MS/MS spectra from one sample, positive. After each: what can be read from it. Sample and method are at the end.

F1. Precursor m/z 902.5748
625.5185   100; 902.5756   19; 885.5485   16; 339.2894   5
Ion C47H85NO13P+, likely [M+NH4]+ of C47H81O13P; structure open. Confidence 1.00. Elutes at 5.4 min.
Peak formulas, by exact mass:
902.5756 C47H85NO13P+ precursor
885.5485 C47H82O13P+ (NH3 lost)
339.2894 C21H39O3+

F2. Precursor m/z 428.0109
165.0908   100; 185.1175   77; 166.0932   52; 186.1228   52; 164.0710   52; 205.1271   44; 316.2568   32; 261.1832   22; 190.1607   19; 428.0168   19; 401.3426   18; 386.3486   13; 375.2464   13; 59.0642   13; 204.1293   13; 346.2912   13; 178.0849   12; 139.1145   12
Not annotated. Elutes at 5.4 min.

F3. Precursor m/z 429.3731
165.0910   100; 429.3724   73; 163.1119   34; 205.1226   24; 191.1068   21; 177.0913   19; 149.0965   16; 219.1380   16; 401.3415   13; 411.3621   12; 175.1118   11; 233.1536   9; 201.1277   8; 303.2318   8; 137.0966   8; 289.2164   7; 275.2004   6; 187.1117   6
Ion formula C29H49O2+; adduct and structure open. Confidence 0.99. Elutes at 5.4 min.
Peak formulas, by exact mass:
429.3724 C29H49O2+ precursor
411.3621 C29H47O+ (H2O lost)
401.3415 C27H45O2+ (C2H4 lost)
303.2318 C20H31O2+
289.2164 C19H29O2+
275.2004 C18H27O2+
233.1536 C15H21O2+
219.1380 C14H19O2+
205.1226 C13H17O2+
201.1277 C14H17O+
191.1068 C12H15O2+
187.1117 C13H15O+
177.0913 C11H13O2+
175.1118 C12H15O+
165.0910 C10H13O2+
163.1119 C11H15O+
149.0965 C10H13O+
137.0966 C9H13O+

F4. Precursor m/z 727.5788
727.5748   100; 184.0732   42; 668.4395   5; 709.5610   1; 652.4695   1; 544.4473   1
SM 36:3;O2, C41H79N2O6P, [M+H]+; sphingomyelin by its class-specific fragments. Elutes at 5.4 min.
Peak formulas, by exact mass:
727.5748 C41H80N2O6P+ precursor
184.0732 C5H15NO4P+

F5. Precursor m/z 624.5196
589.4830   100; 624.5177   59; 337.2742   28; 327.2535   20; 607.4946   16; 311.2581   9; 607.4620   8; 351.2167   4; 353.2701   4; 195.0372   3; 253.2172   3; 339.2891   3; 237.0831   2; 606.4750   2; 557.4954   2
Formula C37H66O6 ([M+NH4]+), rings plus double bonds: 5. No structure assigned. Elutes at 5.5 min.
Peak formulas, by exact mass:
624.5177 C37H70NO6+ precursor
607.4946 C37H67O6+ (NH3 lost)
589.4830 C37H65O5+ (H2O + NH3 lost)
337.2742 C21H37O3+
327.2535 C19H35O4+
311.2581 C19H35O3+

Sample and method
Sample origin: Homo sapiens
Method: QTOF positive mode
Material: white subcutaneous adipose tissue
Project: Metabolomics Workbench ST000662 - GNPS - Lipidomics of hormone-sensitive lipase variants
MassIVE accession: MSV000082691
